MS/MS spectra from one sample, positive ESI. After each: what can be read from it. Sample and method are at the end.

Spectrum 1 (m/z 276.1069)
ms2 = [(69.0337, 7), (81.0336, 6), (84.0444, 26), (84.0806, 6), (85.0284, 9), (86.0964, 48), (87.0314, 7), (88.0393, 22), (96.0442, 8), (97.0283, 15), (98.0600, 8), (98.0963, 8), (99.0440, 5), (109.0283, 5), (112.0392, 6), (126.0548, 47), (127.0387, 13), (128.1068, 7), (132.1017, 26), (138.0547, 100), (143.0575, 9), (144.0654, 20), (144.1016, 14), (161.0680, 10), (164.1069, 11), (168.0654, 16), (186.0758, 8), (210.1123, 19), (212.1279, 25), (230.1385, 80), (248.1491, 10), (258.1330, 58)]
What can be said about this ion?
Composition C11H18NO7+; not identified further. Elutes at 22 s.
Fragment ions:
- m/z 69.0337 C4H5O+
- m/z 81.0336 C5H5O+ loss of C6H13NO6
- m/z 84.0444 C4H6NO+ loss of C7H12O6
- m/z 84.0806 C5H10N+ loss of C6H8O7
- m/z 85.0284 C4H5O2+ loss of C7H13NO5
- m/z 86.0964 C5H12N+ loss of C6H6O7
- m/z 88.0393 C3H6NO2+ loss of C8H12O5
- m/z 96.0442 C5H6NO+ loss of C6H12O6
- m/z 97.0283 C5H5O2+ loss of C6H13NO5
- m/z 98.0600 C5H8NO+ loss of C6H10O6
- m/z 98.0963 C6H12N+ loss of C5H6O7
- m/z 99.0440 C5H7O2+ loss of C6H11NO5
- m/z 109.0283 C6H5O2+ loss of C5H13NO5
- m/z 112.0392 C5H6NO2+ loss of C6H12O5
- m/z 126.0548 C6H8NO2+ loss of C5H10O5
- m/z 127.0387 C6H7O3+ loss of C5H11NO4
- m/z 128.1068 C7H14NO+ loss of C4H4O6
- m/z 132.1017 C6H14NO2+ loss of C5H4O5
- m/z 138.0547 C7H8NO2+ loss of C4H10O5
- m/z 144.0654 C6H10NO3+ loss of C5H8O4
- m/z 144.1016 C7H14NO2+ loss of C4H4O5
- m/z 164.1069 C10H14NO+ loss of CH4O6
- m/z 168.0654 C8H10NO3+ loss of C3H8O4
- m/z 186.0758 C8H12NO4+ loss of C3H6O3
Ranked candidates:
- CC(O)=NC1C2OCC(O2)C(O)C1OC(C)C(=O)O as [M+H]+ 18%
- N-Acetylmuramic Acid, CC(=O)NC1C(O)OC(CO)C(O)C1OC(C)C(=O)O as [M+H-H2O]+ 16%
- none of these 66%

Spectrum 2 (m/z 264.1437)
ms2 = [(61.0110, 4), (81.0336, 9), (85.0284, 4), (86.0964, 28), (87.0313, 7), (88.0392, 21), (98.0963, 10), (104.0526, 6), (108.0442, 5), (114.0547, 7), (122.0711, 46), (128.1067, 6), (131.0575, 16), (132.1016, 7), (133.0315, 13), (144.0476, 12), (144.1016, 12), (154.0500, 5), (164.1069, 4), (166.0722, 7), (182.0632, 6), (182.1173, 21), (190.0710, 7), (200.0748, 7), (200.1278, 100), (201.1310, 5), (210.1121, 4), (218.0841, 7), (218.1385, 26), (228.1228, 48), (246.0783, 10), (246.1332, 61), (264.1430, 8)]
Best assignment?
C11H22NO6+; most likely C11H21NO6 as [M+H]+. No structure assigned. Likely class: Carboxylic acids and derivatives. Elutes at 22 s.
Fragment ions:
- m/z 81.0336 C5H5O+ loss of C6H17NO5
- m/z 85.0284 C4H5O2+ loss of C7H17NO4
- m/z 86.0964 C5H12N+ loss of C6H10O6
- m/z 88.0392 C3H6NO2+ loss of C8H16O4
- m/z 98.0963 C6H12N+ loss of C5H10O6
- m/z 108.0442 C6H6NO+ loss of C5H16O5
- m/z 114.0547 C5H8NO2+ loss of C6H14O4
- m/z 128.1067 C7H14NO+ loss of C4H8O5
- m/z 132.1016 C6H14NO2+ loss of C5H8O4
- m/z 144.1016 C7H14NO2+ loss of C4H8O4
- m/z 164.1069 C10H14NO+ loss of CH8O5
- m/z 182.1173 C10H16NO2+ loss of CH6O4
- m/z 190.0710 C7H12NO5+ loss of C4H10O
- m/z 200.1278 C10H18NO3+ loss of CH2O2 + H2O
- m/z 210.1121 C11H16NO3+ loss of 3 H2O
- m/z 218.1385 C10H20NO4+ loss of CH2O2
- m/z 228.1228 C11H18NO4+ loss of 2 H2O
- m/z 246.1332 C11H20NO5+ loss of H2O
- m/z 264.1430 C11H22NO6+ (precursor)
Ranked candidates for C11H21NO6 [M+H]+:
- CC(C)CC(NCC(=O)C(O)C(O)CO)C(=O)O 19%
- CC(C)CC(NCC1(O)OCC(O)C1O)C(=O)O (in silico) 6%
- none of these 75%

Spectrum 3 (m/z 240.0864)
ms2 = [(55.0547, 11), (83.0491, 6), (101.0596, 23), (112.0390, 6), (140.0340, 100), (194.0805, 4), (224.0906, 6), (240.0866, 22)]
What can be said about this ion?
C11H14NO5+; most likely C11H13NO5 as [M+H]+. No structure assigned. Elutes at 23 s.
Fragment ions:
- m/z 55.0547 C4H7+ loss of C7H7NO5
- m/z 83.0491 C5H7O+ loss of C6H7NO4
- m/z 101.0596 C5H9O2+ loss of C6H5NO3
- m/z 112.0390 C5H6NO2+ loss of C6H8O3
- m/z 140.0340 C6H6NO3+ loss of C5H8O2
- m/z 194.0805 C10H12NO3+ loss of CH2O2
- m/z 240.0866 C11H14NO5+ (precursor)

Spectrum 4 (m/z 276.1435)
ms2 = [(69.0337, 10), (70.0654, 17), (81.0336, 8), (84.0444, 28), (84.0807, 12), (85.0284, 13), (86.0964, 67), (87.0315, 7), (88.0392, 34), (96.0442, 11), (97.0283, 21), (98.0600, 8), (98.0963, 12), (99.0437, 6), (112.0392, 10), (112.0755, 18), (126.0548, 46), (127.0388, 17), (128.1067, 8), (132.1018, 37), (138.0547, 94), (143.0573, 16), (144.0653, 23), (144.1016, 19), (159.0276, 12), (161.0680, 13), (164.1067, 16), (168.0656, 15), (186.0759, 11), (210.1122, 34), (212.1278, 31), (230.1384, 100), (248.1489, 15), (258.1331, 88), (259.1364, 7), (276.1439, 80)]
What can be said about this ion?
Composition C12H22NO6+; not identified further. Likely class: Carboxylic acids and derivatives. Elutes at 23 s.
Fragment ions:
- m/z 69.0337 C4H5O+
- m/z 70.0654 C4H8N+
- m/z 81.0336 C5H5O+ loss of C7H17NO5
- m/z 84.0444 C4H6NO+ loss of C8H16O5
- m/z 84.0807 C5H10N+ loss of C7H12O6
- m/z 85.0284 C4H5O2+ loss of C8H17NO4
- m/z 86.0964 C5H12N+ loss of C7H10O6
- m/z 88.0392 C3H6NO2+ loss of C9H16O4
- m/z 96.0442 C5H6NO+ loss of C7H16O5
- m/z 97.0283 C5H5O2+ loss of C7H17NO4
- m/z 98.0600 C5H8NO+ loss of C7H14O5
- m/z 98.0963 C6H12N+ loss of C6H10O6
- m/z 99.0437 C5H7O2+ loss of C7H15NO4
- m/z 112.0392 C5H6NO2+ loss of C7H16O4
- m/z 112.0755 C6H10NO+ loss of C6H12O5
- m/z 126.0548 C6H8NO2+ loss of C6H14O4
- m/z 127.0388 C6H7O3+ loss of C6H15NO3
- m/z 128.1067 C7H14NO+ loss of C5H8O5
- m/z 132.1018 C6H14NO2+ loss of C6H8O4
- m/z 138.0547 C7H8NO2+ loss of C5H14O4
- m/z 144.0653 C6H10NO3+ loss of C6H12O3
- m/z 144.1016 C7H14NO2+ loss of C5H8O4
- m/z 164.1067 C10H14NO+ loss of C2H8O5
- m/z 186.0759 C8H12NO4+ loss of C4H10O2
- m/z 210.1122 C11H16NO3+ loss of CH6O3
- m/z 212.1278 C11H18NO3+ loss of CH2O2 + H2O
- m/z 230.1384 C11H20NO4+ loss of CH2O2
- m/z 248.1489 C11H22NO5+ loss of CO
- m/z 258.1331 C12H20NO5+ loss of H2O
- m/z 276.1439 C12H22NO6+ (precursor)
Ranked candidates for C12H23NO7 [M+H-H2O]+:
- CC(C)CC(NC(C=O)C(O)C(O)C(O)CO)C(=O)O 25%
- CC(C)CC(NCC(=O)C(O)C(O)C(O)CO)C(=O)O 6%
- none of these 69%

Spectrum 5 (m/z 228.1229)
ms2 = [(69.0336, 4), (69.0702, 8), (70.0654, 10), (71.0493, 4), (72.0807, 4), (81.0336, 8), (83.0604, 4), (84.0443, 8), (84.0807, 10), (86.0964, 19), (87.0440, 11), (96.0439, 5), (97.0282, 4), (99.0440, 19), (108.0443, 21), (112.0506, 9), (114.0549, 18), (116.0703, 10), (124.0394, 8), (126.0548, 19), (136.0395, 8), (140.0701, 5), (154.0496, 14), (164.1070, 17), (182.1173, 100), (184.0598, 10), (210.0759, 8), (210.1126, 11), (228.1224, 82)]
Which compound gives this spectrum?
Composition C11H18NO4+; not identified further. Elutes at 24 s.
Fragment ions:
- m/z 69.0336 C4H5O+ loss of C7H13NO3
- m/z 69.0702 C5H9+ loss of C6H9NO4
- m/z 70.0654 C4H8N+ loss of C7H10O4
- m/z 71.0493 C4H7O+ loss of C7H11NO3
- m/z 72.0807 C4H10N+ loss of C7H8O4
- m/z 81.0336 C5H5O+ loss of C6H13NO3
- m/z 84.0443 C4H6NO+ loss of C7H12O3
- m/z 84.0807 C5H10N+ loss of C6H8O4
- m/z 86.0964 C5H12N+ loss of C6H6O4
- m/z 87.0440 C4H7O2+ loss of C7H11NO2
- m/z 96.0439 C5H6NO+ loss of C6H12O3
- m/z 97.0282 C5H5O2+ loss of C6H13NO2
- m/z 99.0440 C5H7O2+ loss of C6H11NO2
- m/z 108.0443 C6H6NO+ loss of C5H12O3
- m/z 114.0549 C5H8NO2+ loss of C6H10O2
- m/z 116.0703 C5H10NO2+ loss of C6H8O2
- m/z 124.0394 C6H6NO2+ loss of C5H12O2
- m/z 126.0548 C6H8NO2+ loss of C5H10O2
- m/z 140.0701 C7H10NO2+ loss of C4H8O2
- m/z 154.0496 C7H8NO3+ loss of C4H10O
- m/z 164.1070 C10H14NO+ loss of CH2O2 + H2O
- m/z 182.1173 C10H16NO2+ loss of CH2O2
- m/z 184.0598 C8H10NO4+ loss of C3H8
- m/z 210.1126 C11H16NO3+ loss of H2O
- m/z 228.1224 C11H18NO4+ (precursor)

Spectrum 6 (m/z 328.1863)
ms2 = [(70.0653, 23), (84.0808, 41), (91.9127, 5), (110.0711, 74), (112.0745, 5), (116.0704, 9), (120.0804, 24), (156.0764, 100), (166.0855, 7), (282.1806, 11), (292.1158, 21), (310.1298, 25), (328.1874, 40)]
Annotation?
C15H26N3O5+; most likely C15H25N3O5 as [M+H]+. No structure assigned. Elutes at 27 s.
Fragment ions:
- m/z 70.0653 C4H8N+
- m/z 84.0808 C5H10N+
- m/z 110.0711 C5H8N3+
- m/z 116.0704 C5H10NO2+
- m/z 120.0804 C8H10N+
- m/z 156.0764 C6H10N3O2+ loss of C9H16O3
- m/z 166.0855 C9H12NO2+ loss of C6H14N2O3
- m/z 282.1806 C14H24N3O3+ loss of CH2O2
- m/z 328.1874 C15H26N3O5+ (precursor)

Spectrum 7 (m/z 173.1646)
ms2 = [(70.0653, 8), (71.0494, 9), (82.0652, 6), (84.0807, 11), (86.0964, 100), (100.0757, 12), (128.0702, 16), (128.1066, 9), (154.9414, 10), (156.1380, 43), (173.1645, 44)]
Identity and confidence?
C9H21N2O+; most likely C9H20N2O as [M+H]+. No structure assigned. Likely class: Carboximidic acids and derivatives. Elutes at 28 s.
Fragment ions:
- m/z 70.0653 C4H8N+ loss of C5H13NO
- m/z 71.0494 C4H7O+ loss of C5H14N2
- m/z 82.0652 C5H8N+ loss of C4H13NO
- m/z 84.0807 C5H10N+ loss of C4H11NO
- m/z 86.0964 C5H12N+ loss of C4H9NO
- m/z 100.0757 C5H10NO+ loss of C4H11N
- m/z 128.1066 C7H14NO+ loss of C2H7N
- m/z 156.1380 C9H18NO+ loss of NH3
- m/z 173.1645 C9H21N2O+ (precursor)

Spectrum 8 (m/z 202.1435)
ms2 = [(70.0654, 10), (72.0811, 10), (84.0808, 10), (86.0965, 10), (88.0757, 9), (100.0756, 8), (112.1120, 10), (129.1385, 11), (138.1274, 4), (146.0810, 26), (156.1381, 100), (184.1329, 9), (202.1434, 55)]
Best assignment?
C10H20NO3+; most likely C10H19NO3 as [M+H]+. No structure assigned. Likely class: Carboxylic acids and derivatives. Elutes at 29 s.
Fragment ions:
- m/z 70.0654 C4H8N+ loss of C6H12O3
- m/z 72.0811 C4H10N+ loss of C6H10O3
- m/z 84.0808 C5H10N+ loss of C5H10O3
- m/z 86.0965 C5H12N+ loss of C5H8O3
- m/z 88.0757 C4H10NO+ loss of C6H10O2
- m/z 100.0756 C5H10NO+ loss of C5H10O2
- m/z 112.1120 C7H14N+ loss of C3H6O3
- m/z 138.1274 C9H16N+ loss of CH2O2 + H2O
- m/z 146.0810 C6H12NO3+ loss of C4H8
- m/z 156.1381 C9H18NO+ loss of CH2O2
- m/z 184.1329 C10H18NO2+ loss of H2O
- m/z 202.1434 C10H20NO3+ (precursor)
Ranked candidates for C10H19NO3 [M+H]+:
- 4-hydroxy-1-pentylpyrrolidine-2-carboxylic acid, CCCCCN1CC(O)CC1C(=O)O 11%
- CC(C)CCN1CC(O)CC1C(=O)O (in silico) 4%
- none of these 85%

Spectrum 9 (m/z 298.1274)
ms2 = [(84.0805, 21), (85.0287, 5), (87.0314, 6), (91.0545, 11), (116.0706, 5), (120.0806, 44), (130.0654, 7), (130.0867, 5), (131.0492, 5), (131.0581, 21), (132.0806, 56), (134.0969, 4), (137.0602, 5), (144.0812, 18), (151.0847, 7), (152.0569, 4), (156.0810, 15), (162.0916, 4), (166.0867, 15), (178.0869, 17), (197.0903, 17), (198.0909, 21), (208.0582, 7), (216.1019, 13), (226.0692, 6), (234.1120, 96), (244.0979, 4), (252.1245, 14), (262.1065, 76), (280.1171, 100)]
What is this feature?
Level 3: related to the [M+H]+ ion of a known compound, O=CC(NC(Cc1ccccc1)C(=O)O)C(O)C(O)C(O)CO, with -CH2O (-30.0106 Da). 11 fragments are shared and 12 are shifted. Likely C14H19NO6, observed as [M+H]+. The scaffold is a hypothesis. Elutes at 31 s.
Fragment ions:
- m/z 85.0287 C4H5O2+
- m/z 91.0545 C7H7+
- m/z 120.0806 C8H10N+ loss of C6H10O6
- m/z 130.0654 C9H8N+ loss of C5H12O6
- m/z 131.0492 C9H7O+ loss of C5H13NO5
- m/z 132.0806 C9H10N+ loss of C5H10O6
- m/z 144.0812 C10H10N+ loss of C4H10O6
- m/z 156.0810 C11H10N+ loss of C3H10O6
- m/z 162.0916 C10H12NO+ loss of C4H8O5
- m/z 166.0867 C9H12NO2+ loss of C5H8O4
- m/z 178.0869 C10H12NO2+ loss of C4H8O4
- m/z 198.0909 C13H12NO+ loss of CH8O5
- m/z 216.1019 C13H14NO2+ loss of CH6O4
- m/z 234.1120 C13H16NO3+ loss of CH2O2 + H2O
- m/z 262.1065 C14H16NO4+ loss of 2 H2O
- m/z 280.1171 C14H18NO5+ loss of H2O

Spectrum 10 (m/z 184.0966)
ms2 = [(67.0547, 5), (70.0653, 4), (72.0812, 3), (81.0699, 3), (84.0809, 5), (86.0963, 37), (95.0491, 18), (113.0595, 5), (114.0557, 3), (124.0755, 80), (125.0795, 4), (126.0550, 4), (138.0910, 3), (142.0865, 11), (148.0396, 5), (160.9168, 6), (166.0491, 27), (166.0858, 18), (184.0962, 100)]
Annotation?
Composition C9H14NO3+; not identified further. Elutes at 32 s.
Fragment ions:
- m/z 67.0547 C5H7+ loss of C4H7NO3
- m/z 70.0653 C4H8N+ loss of C5H6O3
- m/z 72.0812 C4H10N+ loss of C5H4O3
- m/z 81.0699 C6H9+ loss of C3H5NO3
- m/z 84.0809 C5H10N+ loss of C4H4O3
- m/z 86.0963 C5H12N+ loss of C4H2O3
- m/z 95.0491 C6H7O+ loss of C3H7NO2
- m/z 113.0595 C6H9O2+ loss of C3H5NO
- m/z 114.0557 C5H8NO2+ loss of C4H6O
- m/z 124.0755 C7H10NO+ loss of C2H4O2
- m/z 126.0550 C6H8NO2+ loss of C3H6O
- m/z 138.0910 C8H12NO+ loss of CH2O2
- m/z 142.0865 C7H12NO2+ loss of C2H2O
- m/z 166.0858 C9H12NO2+ loss of H2O
- m/z 184.0962 C9H14NO3+ (precursor)

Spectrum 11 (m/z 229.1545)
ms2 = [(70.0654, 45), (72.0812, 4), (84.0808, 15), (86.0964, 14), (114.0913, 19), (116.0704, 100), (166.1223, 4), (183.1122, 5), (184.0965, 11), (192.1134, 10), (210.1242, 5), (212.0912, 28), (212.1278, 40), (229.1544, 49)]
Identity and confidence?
C11H21N2O3+; most likely C11H20N2O3 as [M+H]+. No structure assigned. Likely class: Carboxylic acids and derivatives. Elutes at 32 s.
Fragment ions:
- m/z 70.0654 C4H8N+ loss of C7H13NO3
- m/z 72.0812 C4H10N+ loss of C7H11NO3
- m/z 84.0808 C5H10N+ loss of C6H11NO3
- m/z 86.0964 C5H12N+ loss of C6H9NO3
- m/z 114.0913 C6H12NO+ loss of C5H9NO2
- m/z 116.0704 C5H10NO2+ loss of C6H11NO
- m/z 166.1223 C10H16NO+ loss of CH5NO2
- m/z 183.1122 C9H15N2O2+ loss of C2H6O
- m/z 184.0965 C9H14NO3+ loss of C2H7N
- m/z 212.1278 C11H18NO3+ loss of NH3
- m/z 229.1544 C11H21N2O3+ (precursor)
Ranked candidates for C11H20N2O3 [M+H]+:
- 1-(6-aminohexanoyl)pyrrolidine-2-carboxylic acid, NCCCCCC(=O)N1CCCC1C(=O)O (in silico) 19%
- none of these 81%

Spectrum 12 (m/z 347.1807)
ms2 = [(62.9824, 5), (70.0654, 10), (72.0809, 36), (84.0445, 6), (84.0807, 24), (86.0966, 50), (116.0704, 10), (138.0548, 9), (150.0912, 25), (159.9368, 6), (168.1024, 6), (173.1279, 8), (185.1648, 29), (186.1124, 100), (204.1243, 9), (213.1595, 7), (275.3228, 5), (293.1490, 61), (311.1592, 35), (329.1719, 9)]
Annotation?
C15H27N2O7+; most likely C15H26N2O7 as [M+H]+. No structure assigned. Elutes at 33 s.
Fragment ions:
- m/z 70.0654 C4H8N+
- m/z 72.0809 C4H10N+
- m/z 84.0445 C4H6NO+
- m/z 84.0807 C5H10N+
- m/z 86.0966 C5H12N+
- m/z 116.0704 C5H10NO2+
- m/z 138.0548 C7H8NO2+
- m/z 150.0912 C9H12NO+ loss of C6H15NO6
- m/z 168.1024 C9H14NO2+ loss of C6H13NO5
- m/z 173.1279 C8H17N2O2+ loss of C7H10O5
- m/z 185.1648 C10H21N2O+ loss of C5H6O6
- m/z 186.1124 C9H16NO3+ loss of C6H11NO4
- m/z 213.1595 C11H21N2O2+ loss of C4H6O5
- m/z 293.1490 C15H21N2O4+ loss of 3 H2O
- m/z 311.1592 C15H23N2O5+ loss of 2 H2O

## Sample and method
Organism or sample type: Mus musculus
MS platform: Q Exactive
Study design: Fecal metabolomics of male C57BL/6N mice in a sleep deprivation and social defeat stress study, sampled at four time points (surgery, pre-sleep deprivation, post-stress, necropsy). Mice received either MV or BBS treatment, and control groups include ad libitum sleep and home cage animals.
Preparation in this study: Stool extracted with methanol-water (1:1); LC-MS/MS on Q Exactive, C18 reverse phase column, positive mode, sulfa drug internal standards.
Treatment: MV
Method: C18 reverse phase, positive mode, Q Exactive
Latitude and longitude as deposited: 42.06 N, 87.67 W
Material: stool
Time: necropsy
Strain: C57BL/6N
Sleep: ad libitum
Extract: methanol-water (1:1)
Dataset: ONR Primary - Stool
Tags: sleep, GNPS, ONR, Stool, Metabolomics
